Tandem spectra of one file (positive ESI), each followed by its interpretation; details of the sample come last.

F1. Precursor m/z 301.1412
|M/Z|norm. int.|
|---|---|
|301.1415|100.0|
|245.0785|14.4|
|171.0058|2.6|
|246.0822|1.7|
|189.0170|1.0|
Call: Likely formula C16H22O4 ([M+Na]+, ion C16H22NaO4+). Estimated probability 0.90. Elutes at 966 s.
Peaks:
- m/z 245.0785 C12H14NaO4+ loss of C4H8
- m/z 301.1415 C16H22NaO4+ precursor
Structure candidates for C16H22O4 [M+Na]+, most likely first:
- Dibutyl phthalate, CCCCOC(=O)c1ccccc1C(=O)OCCCC 0.30
- Diisobutyl phthalate, CC(C)COC(=O)c1ccccc1C(=O)OCC(C)C 0.18
- Di-tert-butyl phthalate, CC(C)(C)OC(=O)c1ccccc1C(=O)OC(C)(C)C 0.06
- Butyl isobutyl phthalate, CCCCOC(=O)c1ccccc1C(=O)OCC(C)C 0.03
- none of these 0.43

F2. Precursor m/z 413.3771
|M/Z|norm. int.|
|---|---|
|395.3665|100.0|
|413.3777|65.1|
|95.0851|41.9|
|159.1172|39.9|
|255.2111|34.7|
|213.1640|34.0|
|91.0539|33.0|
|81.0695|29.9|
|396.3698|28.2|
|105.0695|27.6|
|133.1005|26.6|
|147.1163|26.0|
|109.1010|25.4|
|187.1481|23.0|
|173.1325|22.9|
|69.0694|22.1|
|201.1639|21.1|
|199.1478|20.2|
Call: Composition C29H49O+; not identified further. Estimated probability 1.00. Elutes at 1118 s.
Peaks:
- m/z 69.0694 C5H9+
- m/z 81.0695 C6H9+
- m/z 91.0539 C7H7+
- m/z 95.0851 C7H11+
- m/z 105.0695 C8H9+
- m/z 109.1010 C8H13+
- m/z 133.1005 C10H13+
- m/z 147.1163 C11H15+
- m/z 159.1172 C12H15+
- m/z 173.1325 C13H17+
- m/z 187.1481 C14H19+
- m/z 199.1478 C15H19+
- m/z 201.1639 C15H21+
- m/z 213.1640 C16H21+
- m/z 255.2111 C19H27+
- m/z 395.3665 C29H47+ loss of H2O
- m/z 413.3777 C29H49O+ precursor

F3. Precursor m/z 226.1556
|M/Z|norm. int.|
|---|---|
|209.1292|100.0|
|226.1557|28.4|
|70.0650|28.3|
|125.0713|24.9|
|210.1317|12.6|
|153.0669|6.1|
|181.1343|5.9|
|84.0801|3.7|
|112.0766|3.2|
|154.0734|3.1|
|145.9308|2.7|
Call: Likely formula C11H19N3O2 ([M+H]+, ion C11H20N3O2+). Estimated probability 0.82. Elutes at 144 s.
Peaks:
- m/z 70.0650 C4H8N+
- m/z 125.0713 C6H9N2O+
- m/z 181.1343 C10H17N2O+ loss of CH3NO
- m/z 209.1292 C11H17N2O2+ loss of NH3
- m/z 226.1557 C11H20N3O2+ precursor
Structure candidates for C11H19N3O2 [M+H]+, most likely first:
- NCCCCC1NC(=O)C2CCCN2C1=O 0.30
- none of these 0.70

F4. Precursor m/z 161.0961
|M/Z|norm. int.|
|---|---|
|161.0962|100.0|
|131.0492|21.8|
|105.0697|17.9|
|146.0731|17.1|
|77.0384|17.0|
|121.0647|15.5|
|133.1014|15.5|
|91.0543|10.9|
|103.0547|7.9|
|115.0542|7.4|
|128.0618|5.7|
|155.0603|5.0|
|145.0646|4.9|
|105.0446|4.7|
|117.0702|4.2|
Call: Composition C11H13O+; not identified further. Estimated probability 1.00. Elutes at 773 s.
Peaks:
- m/z 77.0384 C6H5+ loss of C5H8O
- m/z 91.0543 C7H7+ loss of C4H6O
- m/z 103.0547 C8H7+ loss of C3H6O
- m/z 105.0697 C8H9+ loss of C3H4O
- m/z 115.0542 C9H7+ loss of C2H6O
- m/z 117.0702 C9H9+ loss of C2H4O
- m/z 121.0647 C8H9O+ loss of C3H4
- m/z 128.0618 C10H8+•
- m/z 131.0492 C9H7O+ loss of C2H6
- m/z 133.1014 C10H13+ loss of CO
- m/z 145.0646 C10H9O+ loss of CH4
- m/z 146.0731 C10H10O+•
- m/z 161.0962 C11H13O+ precursor

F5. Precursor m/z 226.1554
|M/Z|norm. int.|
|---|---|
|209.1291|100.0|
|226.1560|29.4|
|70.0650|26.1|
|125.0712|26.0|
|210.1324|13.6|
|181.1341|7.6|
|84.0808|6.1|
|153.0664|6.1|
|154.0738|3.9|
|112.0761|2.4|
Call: Likely formula C11H19N3O2 ([M+H]+, ion C11H20N3O2+). Estimated probability 0.82. Elutes at 85 s.
Peaks:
- m/z 70.0650 C4H8N+
- m/z 84.0808 C5H10N+
- m/z 125.0712 C6H9N2O+
- m/z 153.0664 C7H9N2O2+ loss of C4H11N
- m/z 181.1341 C10H17N2O+ loss of CH3NO
- m/z 209.1291 C11H17N2O2+ loss of NH3
- m/z 226.1560 C11H20N3O2+ precursor
Structure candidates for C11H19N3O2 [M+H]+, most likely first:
- NCCCCC1NC(=O)C2CCCN2C1=O 0.30
- none of these 0.70

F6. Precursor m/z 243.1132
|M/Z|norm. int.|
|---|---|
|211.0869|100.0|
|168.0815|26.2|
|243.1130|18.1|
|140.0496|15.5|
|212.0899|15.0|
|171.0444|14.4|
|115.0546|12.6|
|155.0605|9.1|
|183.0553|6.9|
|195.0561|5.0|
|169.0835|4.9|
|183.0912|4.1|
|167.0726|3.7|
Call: Composition C14H15N2O2+; not identified further. Estimated probability 0.99. Elutes at 759 s.
Peaks:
- m/z 115.0546 C9H7+
- m/z 140.0496 C10H6N+
- m/z 155.0605 C10H7N2+ loss of C4H8O2
- m/z 168.0815 C12H10N+ loss of C2H5NO2
- m/z 171.0444 C11H7O2+ loss of C3H8N2
- m/z 183.0553 C11H7N2O+ loss of C3H8O
- m/z 183.0912 C12H11N2+ loss of C2H4O2
- m/z 195.0561 C12H7N2O+ loss of C2H8O
- m/z 211.0869 C13H11N2O+ loss of CH4O
- m/z 243.1130 C14H15N2O2+ precursor

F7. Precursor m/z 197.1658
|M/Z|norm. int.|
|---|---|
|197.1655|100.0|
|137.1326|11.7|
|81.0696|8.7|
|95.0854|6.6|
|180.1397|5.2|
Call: Likely formula C11H20N2O ([M+H]+, ion C11H21N2O+). Estimated probability 0.90. Elutes at 668 s.
Peaks:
- m/z 81.0696 C6H9+
- m/z 95.0854 C7H11+
- m/z 137.1326 C10H17+ loss of CH4N2O
- m/z 197.1655 C11H21N2O+ precursor
Structure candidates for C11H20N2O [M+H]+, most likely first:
- (5-amino-1,3,3-trimethylcyclohexyl)methyl cyanate, CC1(C)CC(N)CC(C)(COC#N)C1 0.12
- (5-isocyanato-1,3,3-trimethylcyclohexyl)methanamine, CC1(C)CC(N=C=O)CC(C)(CN)C1 0.07
- [3-(aminomethyl)-3,5,5-trimethylcyclohexyl] cyanate, CC1(C)CC(OC#N)CC(C)(CN)C1 0.05
- none of these 0.76

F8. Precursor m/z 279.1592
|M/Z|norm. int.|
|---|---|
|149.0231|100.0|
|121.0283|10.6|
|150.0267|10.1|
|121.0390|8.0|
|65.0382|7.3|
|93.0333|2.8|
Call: Likely formula C16H22O4 ([M+H]+, ion C16H23O4+). Class: Benzene and substituted derivatives. Estimated probability 0.95. Elutes at 967 s.
Peaks:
- m/z 65.0382 C5H5+
- m/z 121.0283 C7H5O2+
- m/z 149.0231 C8H5O3+
Structure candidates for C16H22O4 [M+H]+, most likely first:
- Octyl hydrogen phthalate, CCCCCCCCOC(=O)c1ccccc1C(=O)O 0.30
- Dibutyl phthalate, CCCCOC(=O)c1ccccc1C(=O)OCCCC 0.07
- Diisobutyl phthalate, CC(C)COC(=O)c1ccccc1C(=O)OCC(C)C 0.05
- none of these 0.58

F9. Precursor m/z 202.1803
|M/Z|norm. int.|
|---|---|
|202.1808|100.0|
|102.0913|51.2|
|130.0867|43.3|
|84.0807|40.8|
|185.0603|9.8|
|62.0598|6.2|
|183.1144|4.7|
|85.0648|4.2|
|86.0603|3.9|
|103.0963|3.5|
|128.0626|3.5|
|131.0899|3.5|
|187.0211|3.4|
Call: Likely formula C11H23NO2 ([M+H]+, ion C11H24NO2+). Estimated probability 0.97. Elutes at 82 s.
Peaks:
- m/z 62.0598 C2H8NO+
- m/z 84.0807 C5H10N+
- m/z 85.0648 C5H9O+
- m/z 86.0603 C4H8NO+
- m/z 102.0913 C5H12NO+
- m/z 130.0867 C6H12NO2+ loss of C5H12
- m/z 202.1808 C11H24NO2+ precursor
Structure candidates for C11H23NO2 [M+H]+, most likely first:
- 4-Hydroxy-1-(2-hydroxyethyl)-2,2,6,6-tetramethylpiperidine, CC1(C)CC(O)CC(C)(C)N1CCO 0.44
- none of these 0.56

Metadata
Listed for the study as a whole: Alphaproteobacteria, Gammaproteobacteria, Epsilonproteobacteria, Rubrobacteridae
Acquired on: maXis
Preparation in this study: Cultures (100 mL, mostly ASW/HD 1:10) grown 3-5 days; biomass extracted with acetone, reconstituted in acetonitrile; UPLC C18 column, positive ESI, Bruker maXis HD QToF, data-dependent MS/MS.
This injection: material: bacterial cells; method: C18 reversed phase, positive ESI, maXis QToF; extract: acetone extract of biomass
Study: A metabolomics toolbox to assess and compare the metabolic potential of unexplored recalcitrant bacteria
